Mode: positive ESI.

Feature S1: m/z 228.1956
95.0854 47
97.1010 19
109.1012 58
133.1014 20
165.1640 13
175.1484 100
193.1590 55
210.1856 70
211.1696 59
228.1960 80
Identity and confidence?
Ion formula C13H26NO2+; adduct and structure open. Class: Fatty Acyls. RT = 5.8 min.
Peak assignments: m/z 228.1960 C13H26NO2+ precursor | m/z 211.1696 C13H23O2+ (NH3 lost) | m/z 210.1856 C13H24NO+ (H2O lost) | m/z 193.1590 C13H21O+ (H2O + NH3 lost) | m/z 175.1484 C13H19+ (2 H2O + NH3 lost) | m/z 165.1640 C12H21+ (CH5NO2 lost) | m/z 133.1014 C10H13+ (C3H13NO2 lost) | m/z 109.1012 C8H13+ | m/z 97.1010 C7H13+ | m/z 95.0854 C7H11+

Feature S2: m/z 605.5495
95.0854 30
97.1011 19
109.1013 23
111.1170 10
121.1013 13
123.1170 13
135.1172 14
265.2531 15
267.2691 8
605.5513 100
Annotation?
Ion C39H73O4+, likely [M+H-H2O]+ of C39H74O5; structure open. RT = 10.6 min.
Peak assignments: m/z 605.5513 C39H73O4+ precursor | m/z 267.2691 C18H35O+ | m/z 265.2531 C18H33O+ | m/z 135.1172 C10H15+ | m/z 123.1170 C9H15+ | m/z 121.1013 C9H13+ | m/z 111.1170 C8H15+ | m/z 109.1013 C8H13+ | m/z 97.1011 C7H13+ | m/z 95.0854 C7H11+

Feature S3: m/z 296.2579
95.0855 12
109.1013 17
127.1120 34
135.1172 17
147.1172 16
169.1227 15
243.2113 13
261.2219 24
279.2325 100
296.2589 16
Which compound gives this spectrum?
Ion formula C18H34NO2+; adduct and structure open. RT = 12.7 min.
Peak assignments: m/z 296.2589 C18H34NO2+ precursor | m/z 279.2325 C18H31O2+ (NH3 lost) | m/z 261.2219 C18H29O+ (H2O + NH3 lost) | m/z 243.2113 C18H27+ (2 H2O + NH3 lost) | m/z 169.1227 C10H17O2+ | m/z 147.1172 C11H15+ | m/z 135.1172 C10H15+ | m/z 127.1120 C8H15O+ | m/z 109.1013 C8H13+ | m/z 95.0855 C7H11+

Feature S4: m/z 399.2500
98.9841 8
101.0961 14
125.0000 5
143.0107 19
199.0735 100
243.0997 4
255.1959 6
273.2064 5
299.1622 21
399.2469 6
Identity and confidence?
C18H39O7P, [M+H]+: Tri(butoxyethyl)phosphate or an isomer (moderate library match). CCCCOCCOP(=O)(OCCOCCCC)OCCOCCCC. RT = 14.5 min.
Peak assignments: m/z 399.2469 C18H40O7P+ precursor | m/z 299.1622 C12H28O6P+ | m/z 243.0997 C8H20O6P+ | m/z 199.0735 C6H16O5P+ | m/z 143.0107 C2H8O5P+ | m/z 125.0000 C2H6O4P+ | m/z 101.0961 C6H13O+ | m/z 98.9841 H4O4P+

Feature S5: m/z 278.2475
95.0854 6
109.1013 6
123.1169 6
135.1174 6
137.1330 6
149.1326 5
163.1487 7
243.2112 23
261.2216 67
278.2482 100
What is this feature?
Ion formula C18H32NO+; adduct and structure open. RT = 14.2 min.
Peak assignments: m/z 278.2482 C18H32NO+ precursor | m/z 261.2216 C18H29O+ (NH3 lost) | m/z 243.2112 C18H27+ (H2O + NH3 lost) | m/z 163.1487 C12H19+ | m/z 149.1326 C11H17+ | m/z 137.1330 C10H17+ | m/z 135.1174 C10H15+ | m/z 123.1169 C9H15+ | m/z 109.1013 C8H13+ | m/z 95.0854 C7H11+

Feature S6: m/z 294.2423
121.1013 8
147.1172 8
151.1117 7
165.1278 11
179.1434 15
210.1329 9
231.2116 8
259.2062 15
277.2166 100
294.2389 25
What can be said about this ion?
Ion formula C18H32NO2+; adduct and structure open. RT = 5.3 min.
Peak assignments: m/z 277.2166 C18H29O2+ (NH3 lost) | m/z 259.2062 C18H27O+ (H2O + NH3 lost) | m/z 231.2116 C17H27+ (CH5NO2 lost) | m/z 179.1434 C12H19O+ | m/z 165.1278 C11H17O+ | m/z 151.1117 C10H15O+ | m/z 147.1172 C11H15+ | m/z 121.1013 C9H13+

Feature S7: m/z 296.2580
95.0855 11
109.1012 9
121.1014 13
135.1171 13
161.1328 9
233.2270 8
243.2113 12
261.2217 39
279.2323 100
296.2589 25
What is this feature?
Ion formula C18H34NO2+; adduct and structure open. RT = 10.5 min.
Peak assignments: m/z 296.2589 C18H34NO2+ precursor | m/z 279.2323 C18H31O2+ (NH3 lost) | m/z 261.2217 C18H29O+ (H2O + NH3 lost) | m/z 243.2113 C18H27+ (2 H2O + NH3 lost) | m/z 233.2270 C17H29+ (CH5NO2 lost) | m/z 161.1328 C12H17+ | m/z 135.1171 C10H15+ | m/z 121.1014 C9H13+ | m/z 109.1012 C8H13+ | m/z 95.0855 C7H11+

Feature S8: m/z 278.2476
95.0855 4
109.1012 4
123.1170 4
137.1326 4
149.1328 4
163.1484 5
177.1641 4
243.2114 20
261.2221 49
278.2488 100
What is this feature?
Ion formula C18H32NO+; adduct and structure open. RT = 9.1 min.
Peak assignments: m/z 278.2488 C18H32NO+ precursor | m/z 261.2221 C18H29O+ (NH3 lost) | m/z 243.2114 C18H27+ (H2O + NH3 lost) | m/z 177.1641 C13H21+ | m/z 163.1484 C12H19+ | m/z 149.1328 C11H17+ | m/z 137.1326 C10H17+ | m/z 123.1170 C9H15+ | m/z 109.1012 C8H13+ | m/z 95.0855 C7H11+

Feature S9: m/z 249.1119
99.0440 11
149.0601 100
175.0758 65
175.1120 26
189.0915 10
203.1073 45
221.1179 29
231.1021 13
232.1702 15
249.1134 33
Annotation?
Ion formula C14H17O4+; adduct and structure open. RT = 6.5 min.
Peak assignments: m/z 249.1134 C14H17O4+ precursor | m/z 231.1021 C14H15O3+ (H2O lost) | m/z 221.1179 C13H17O3+ (CO lost) | m/z 203.1073 C13H15O2+ (CH2O2 lost) | m/z 189.0915 C12H13O2+ (C2H4O2 lost) | m/z 175.1120 C12H15O+ (C2H2O3 lost) | m/z 175.0758 C11H11O2+ (C3H6O2 lost) | m/z 149.0601 C9H9O2+ | m/z 99.0440 C5H7O2+

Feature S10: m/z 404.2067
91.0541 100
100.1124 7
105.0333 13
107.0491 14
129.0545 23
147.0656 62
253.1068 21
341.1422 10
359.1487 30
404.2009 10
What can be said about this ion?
Ion formula C22H30NO6+; adduct and structure open. RT = 5.2 min.
Peak assignments: m/z 359.1487 C20H23O6+ (C2H7N lost) | m/z 253.1068 C13H17O5+ | m/z 147.0656 C6H11O4+ | m/z 129.0545 C6H9O3+ | m/z 107.0491 C7H7O+ | m/z 105.0333 C7H5O+ | m/z 91.0541 C7H7+

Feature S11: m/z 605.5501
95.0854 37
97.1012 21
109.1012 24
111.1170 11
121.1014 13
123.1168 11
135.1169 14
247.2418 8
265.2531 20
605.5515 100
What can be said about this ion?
Ion formula C39H73O4+; adduct and structure open. Class: Glycerolipids. RT = 5.4 min.
Peak assignments: m/z 605.5515 C39H73O4+ precursor | m/z 265.2531 C18H33O+ | m/z 247.2418 C18H31+ | m/z 135.1169 C10H15+ | m/z 123.1168 C9H15+ | m/z 121.1014 C9H13+ | m/z 111.1170 C8H15+ | m/z 109.1012 C8H13+ | m/z 97.1012 C7H13+ | m/z 95.0854 C7H11+

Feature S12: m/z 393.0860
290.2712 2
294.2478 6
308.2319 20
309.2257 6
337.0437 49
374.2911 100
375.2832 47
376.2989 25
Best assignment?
Not annotated. RT = 11.3 min

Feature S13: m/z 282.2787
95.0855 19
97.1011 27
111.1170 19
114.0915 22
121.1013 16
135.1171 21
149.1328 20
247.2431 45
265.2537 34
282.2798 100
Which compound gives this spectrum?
Lipid FA 18:1 amide (C18H35NO, [M+H]+), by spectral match. RT = 14.4 min.
Peak assignments: m/z 282.2798 C18H36NO+ precursor | m/z 265.2537 C18H33O+ (NH3 lost) | m/z 247.2431 C18H31+ (H2O + NH3 lost) | m/z 149.1328 C11H17+ | m/z 135.1171 C10H15+ | m/z 121.1013 C9H13+ | m/z 114.0915 C6H12NO+ | m/z 111.1170 C8H15+ | m/z 97.1011 C7H13+ | m/z 95.0855 C7H11+

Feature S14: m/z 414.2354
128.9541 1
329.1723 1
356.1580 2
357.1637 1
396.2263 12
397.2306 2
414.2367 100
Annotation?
Ion C21H33N3NaO4+, likely [M+Na]+ of C21H33N3O4; structure open. This ion alone may not settle the call. RT = 10.7 min.
Peak assignments: m/z 414.2367 C21H33N3NaO4+ precursor | m/z 396.2263 C21H31N3NaO3+ (H2O lost) | m/z 356.1580 C17H23N3NaO4+ (C4H10 lost) | m/z 329.1723 C18H26NaO4+ (C3H7N3 lost)

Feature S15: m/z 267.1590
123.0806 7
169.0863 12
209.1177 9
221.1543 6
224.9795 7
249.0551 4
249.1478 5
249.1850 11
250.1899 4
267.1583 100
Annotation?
Ion formula C15H23O4+; adduct and structure open. RT = 5.4 min.
Peak assignments: m/z 267.1583 C15H23O4+ precursor | m/z 249.1478 C15H21O3+ (H2O lost) | m/z 221.1543 C14H21O2+ (CH2O2 lost) | m/z 209.1177 C12H17O3+ (C3H6O lost) | m/z 169.0863 C9H13O3+ (C6H10O lost) | m/z 123.0806 C8H11O+

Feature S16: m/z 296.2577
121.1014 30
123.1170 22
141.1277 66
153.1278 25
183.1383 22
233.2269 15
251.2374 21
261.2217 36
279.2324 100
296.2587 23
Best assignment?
Ion formula C18H34NO2+; adduct and structure open. RT = 13.8 min.
Peak assignments: m/z 296.2587 C18H34NO2+ precursor | m/z 279.2324 C18H31O2+ (NH3 lost) | m/z 261.2217 C18H29O+ (H2O + NH3 lost) | m/z 251.2374 C17H31O+ (CH3NO lost) | m/z 233.2269 C17H29+ (CH5NO2 lost) | m/z 183.1383 C11H19O2+ | m/z 153.1278 C10H17O+ | m/z 141.1277 C9H17O+ | m/z 123.1170 C9H15+ | m/z 121.1014 C9H13+

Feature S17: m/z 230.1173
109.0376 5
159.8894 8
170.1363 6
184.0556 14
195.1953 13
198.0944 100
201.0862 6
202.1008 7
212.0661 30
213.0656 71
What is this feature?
Unknown. RT = 5.9 min

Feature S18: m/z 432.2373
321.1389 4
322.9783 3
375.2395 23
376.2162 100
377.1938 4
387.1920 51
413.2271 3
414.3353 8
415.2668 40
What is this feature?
Unassigned. RT = 9.0 min

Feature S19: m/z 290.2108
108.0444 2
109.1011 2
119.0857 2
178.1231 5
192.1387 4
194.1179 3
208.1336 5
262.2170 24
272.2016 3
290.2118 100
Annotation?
Ion formula C18H28NO2+; adduct and structure open. RT = 14.9 min.
Peak assignments: m/z 290.2118 C18H28NO2+ precursor | m/z 272.2016 C18H26NO+ (H2O lost) | m/z 262.2170 C17H28NO+ (CO lost) | m/z 208.1336 C12H18NO2+ (C6H10 lost) | m/z 194.1179 C11H16NO2+ (C7H12 lost) | m/z 192.1387 C12H18NO+ (C6H10O lost) | m/z 178.1231 C11H16NO+ | m/z 119.0857 C9H11+ | m/z 109.1011 C8H13+ | m/z 108.0444 C6H6NO+

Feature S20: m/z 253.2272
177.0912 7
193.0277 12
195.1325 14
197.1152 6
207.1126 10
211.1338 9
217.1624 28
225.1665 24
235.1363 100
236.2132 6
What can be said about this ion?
Not annotated. RT = 6.8 min

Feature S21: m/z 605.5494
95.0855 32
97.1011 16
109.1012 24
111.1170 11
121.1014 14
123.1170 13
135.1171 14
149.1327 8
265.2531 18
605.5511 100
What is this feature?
Ion C39H73O4+, likely [M+H-H2O]+ of C39H74O5; structure open. Class: Glycerolipids. RT = 3.1 min.
Peak assignments: m/z 605.5511 C39H73O4+ precursor | m/z 265.2531 C18H33O+ | m/z 149.1327 C11H17+ | m/z 135.1171 C10H15+ | m/z 123.1170 C9H15+ | m/z 121.1014 C9H13+ | m/z 111.1170 C8H15+ | m/z 109.1012 C8H13+ | m/z 97.1011 C7H13+ | m/z 95.0855 C7H11+

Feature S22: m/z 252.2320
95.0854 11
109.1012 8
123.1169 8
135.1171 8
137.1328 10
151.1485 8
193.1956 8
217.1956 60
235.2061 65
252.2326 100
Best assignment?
Ion formula C16H30NO+; adduct and structure open. RT = 12.0 min.
Peak assignments: m/z 252.2326 C16H30NO+ precursor | m/z 235.2061 C16H27O+ (NH3 lost) | m/z 217.1956 C16H25+ (H2O + NH3 lost) | m/z 193.1956 C14H25+ (C2H5NO lost) | m/z 151.1485 C11H19+ | m/z 137.1328 C10H17+ | m/z 135.1171 C10H15+ | m/z 123.1169 C9H15+ | m/z 109.1012 C8H13+ | m/z 95.0854 C7H11+

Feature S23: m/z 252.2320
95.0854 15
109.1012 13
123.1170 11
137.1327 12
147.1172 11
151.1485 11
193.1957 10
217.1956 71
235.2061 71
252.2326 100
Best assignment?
Ion formula C16H30NO+; adduct and structure open. RT = 11.0 min.
Peak assignments: m/z 252.2326 C16H30NO+ precursor | m/z 235.2061 C16H27O+ (NH3 lost) | m/z 217.1956 C16H25+ (H2O + NH3 lost) | m/z 193.1957 C14H25+ (C2H5NO lost) | m/z 151.1485 C11H19+ | m/z 137.1327 C10H17+ | m/z 123.1170 C9H15+ | m/z 109.1012 C8H13+ | m/z 95.0854 C7H11+

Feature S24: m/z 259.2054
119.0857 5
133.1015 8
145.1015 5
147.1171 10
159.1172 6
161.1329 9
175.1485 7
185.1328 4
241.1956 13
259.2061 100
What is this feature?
Ion formula C18H27O+; adduct and structure open. RT = 9.2 min.
Peak assignments: m/z 259.2061 C18H27O+ precursor | m/z 241.1956 C18H25+ (H2O lost) | m/z 185.1328 C14H17+ (C4H10O lost) | m/z 175.1485 C13H19+ (C5H8O lost) | m/z 161.1329 C12H17+ (C6H10O lost) | m/z 159.1172 C12H15+ | m/z 147.1171 C11H15+ | m/z 145.1015 C11H13+ | m/z 133.1015 C10H13+ | m/z 119.0857 C9H11+

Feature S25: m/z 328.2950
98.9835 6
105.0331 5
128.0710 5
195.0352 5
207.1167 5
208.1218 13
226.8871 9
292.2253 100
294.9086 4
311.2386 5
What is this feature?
Not annotated. RT = 11.4 min

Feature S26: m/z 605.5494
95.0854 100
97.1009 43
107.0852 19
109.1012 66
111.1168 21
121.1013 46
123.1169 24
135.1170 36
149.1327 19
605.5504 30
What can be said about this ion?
Ion C39H73O4+, likely [M+H-H2O]+ of C39H74O5; structure open. RT = 8.9 min.
Peak assignments: m/z 605.5504 C39H73O4+ precursor | m/z 149.1327 C11H17+ | m/z 135.1170 C10H15+ | m/z 123.1169 C9H15+ | m/z 121.1013 C9H13+ | m/z 111.1168 C8H15+ | m/z 109.1012 C8H13+ | m/z 107.0852 C8H11+ | m/z 97.1009 C7H13+ | m/z 95.0854 C7H11+

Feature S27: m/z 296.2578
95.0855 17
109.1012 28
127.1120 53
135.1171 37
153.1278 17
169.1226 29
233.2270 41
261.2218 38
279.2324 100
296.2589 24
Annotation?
Ion formula C18H34NO2+; adduct and structure open. RT = 14.8 min.
Peak assignments: m/z 296.2589 C18H34NO2+ precursor | m/z 279.2324 C18H31O2+ (NH3 lost) | m/z 261.2218 C18H29O+ (H2O + NH3 lost) | m/z 233.2270 C17H29+ (CH5NO2 lost) | m/z 169.1226 C10H17O2+ | m/z 153.1278 C10H17O+ | m/z 135.1171 C10H15+ | m/z 127.1120 C8H15O+ | m/z 109.1012 C8H13+ | m/z 95.0855 C7H11+

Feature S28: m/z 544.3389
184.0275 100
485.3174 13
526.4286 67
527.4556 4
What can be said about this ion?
No annotation. RT = 15.3 min

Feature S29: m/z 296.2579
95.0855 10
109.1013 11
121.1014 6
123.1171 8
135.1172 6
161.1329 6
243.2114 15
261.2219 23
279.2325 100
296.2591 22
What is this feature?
Ion formula C18H34NO2+; adduct and structure open. RT = 11.7 min.
Peak assignments: m/z 296.2591 C18H34NO2+ precursor | m/z 279.2325 C18H31O2+ (NH3 lost) | m/z 261.2219 C18H29O+ (H2O + NH3 lost) | m/z 243.2114 C18H27+ (2 H2O + NH3 lost) | m/z 161.1329 C12H17+ | m/z 135.1172 C10H15+ | m/z 123.1171 C9H15+ | m/z 121.1014 C9H13+ | m/z 109.1013 C8H13+ | m/z 95.0855 C7H11+

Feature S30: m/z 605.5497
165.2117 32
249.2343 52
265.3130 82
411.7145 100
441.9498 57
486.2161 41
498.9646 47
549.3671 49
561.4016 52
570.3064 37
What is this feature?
Unassigned. RT = 1.9 min

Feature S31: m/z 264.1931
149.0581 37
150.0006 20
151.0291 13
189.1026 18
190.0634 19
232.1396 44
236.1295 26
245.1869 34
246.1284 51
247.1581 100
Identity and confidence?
No confident match or formula. RT = 6.6 min

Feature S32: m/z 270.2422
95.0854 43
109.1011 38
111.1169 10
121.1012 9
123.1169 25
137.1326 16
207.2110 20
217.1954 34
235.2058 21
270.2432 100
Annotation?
Ion formula C16H32NO2+; adduct and structure open. RT = 12.9 min.
Peak assignments: m/z 270.2432 C16H32NO2+ precursor | m/z 235.2058 C16H27O+ (H2O + NH3 lost) | m/z 217.1954 C16H25+ (2 H2O + NH3 lost) | m/z 207.2110 C15H27+ (CH5NO2 lost) | m/z 137.1326 C10H17+ | m/z 123.1169 C9H15+ | m/z 121.1012 C9H13+ | m/z 111.1169 C8H15+ | m/z 109.1011 C8H13+ | m/z 95.0854 C7H11+

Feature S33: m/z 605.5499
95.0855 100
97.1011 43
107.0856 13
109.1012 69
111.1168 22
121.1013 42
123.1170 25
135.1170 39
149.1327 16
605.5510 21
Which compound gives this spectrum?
Ion formula C39H73O4+; adduct and structure open. RT = 6.7 min.
Peak assignments: m/z 605.5510 C39H73O4+ precursor | m/z 149.1327 C11H17+ | m/z 135.1170 C10H15+ | m/z 123.1170 C9H15+ | m/z 121.1013 C9H13+ | m/z 111.1168 C8H15+ | m/z 109.1012 C8H13+ | m/z 107.0856 C8H11+ | m/z 97.1011 C7H13+ | m/z 95.0855 C7H11+

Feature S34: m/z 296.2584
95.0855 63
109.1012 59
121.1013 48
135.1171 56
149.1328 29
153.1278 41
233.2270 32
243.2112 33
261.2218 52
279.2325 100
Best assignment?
Ion formula C18H34NO2+; adduct and structure open. RT = 6.2 min.
Peak assignments: m/z 279.2325 C18H31O2+ (NH3 lost) | m/z 261.2218 C18H29O+ (H2O + NH3 lost) | m/z 243.2112 C18H27+ (2 H2O + NH3 lost) | m/z 233.2270 C17H29+ (CH5NO2 lost) | m/z 153.1278 C10H17O+ | m/z 149.1328 C11H17+ | m/z 135.1171 C10H15+ | m/z 121.1013 C9H13+ | m/z 109.1012 C8H13+ | m/z 95.0855 C7H11+

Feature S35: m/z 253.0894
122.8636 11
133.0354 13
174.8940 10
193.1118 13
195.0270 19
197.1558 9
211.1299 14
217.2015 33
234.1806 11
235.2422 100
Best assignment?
Not annotated. RT = 0.8 min

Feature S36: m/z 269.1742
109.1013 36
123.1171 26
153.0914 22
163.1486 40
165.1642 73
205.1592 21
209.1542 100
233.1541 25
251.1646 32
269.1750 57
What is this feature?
Ion formula C15H25O4+; adduct and structure open. RT = 3.0 min.
Peak assignments: m/z 269.1750 C15H25O4+ precursor | m/z 251.1646 C15H23O3+ (H2O lost) | m/z 233.1541 C15H21O2+ (2 H2O lost) | m/z 209.1542 C13H21O2+ (C2H4O2 lost) | m/z 205.1592 C14H21O+ (CH2O2 + H2O lost) | m/z 165.1642 C12H21+ | m/z 163.1486 C12H19+ | m/z 153.0914 C9H13O2+ | m/z 123.1171 C9H15+ | m/z 109.1013 C8H13+

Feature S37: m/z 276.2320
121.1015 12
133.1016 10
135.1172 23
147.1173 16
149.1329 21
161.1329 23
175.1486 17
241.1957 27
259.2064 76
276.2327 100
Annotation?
Ion formula C18H30NO+; adduct and structure open. RT = 9.2 min.
Peak assignments: m/z 276.2327 C18H30NO+ precursor | m/z 259.2064 C18H27O+ (NH3 lost) | m/z 241.1957 C18H25+ (H2O + NH3 lost) | m/z 175.1486 C13H19+ | m/z 161.1329 C12H17+ | m/z 149.1329 C11H17+ | m/z 147.1173 C11H15+ | m/z 135.1172 C10H15+ | m/z 133.1016 C10H13+ | m/z 121.1015 C9H13+

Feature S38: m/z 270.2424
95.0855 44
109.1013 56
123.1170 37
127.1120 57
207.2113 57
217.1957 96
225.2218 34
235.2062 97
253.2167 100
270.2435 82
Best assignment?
Ion formula C16H32NO2+; adduct and structure open. RT = 11.6 min.
Peak assignments: m/z 270.2435 C16H32NO2+ precursor | m/z 253.2167 C16H29O2+ (NH3 lost) | m/z 235.2062 C16H27O+ (H2O + NH3 lost) | m/z 225.2218 C15H29O+ (CH3NO lost) | m/z 217.1957 C16H25+ (2 H2O + NH3 lost) | m/z 207.2113 C15H27+ (CH5NO2 lost) | m/z 127.1120 C8H15O+ | m/z 123.1170 C9H15+ | m/z 109.1013 C8H13+ | m/z 95.0855 C7H11+

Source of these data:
Organism: Homo sapiens
Instrument: LTQ Orbitrap Velos
Treatment: MERS-CoV delta35 mutant infection
Material: Calu-3 2B4 cells
Time: 24 hours
Method: lipidomics, positive mode
Dataset: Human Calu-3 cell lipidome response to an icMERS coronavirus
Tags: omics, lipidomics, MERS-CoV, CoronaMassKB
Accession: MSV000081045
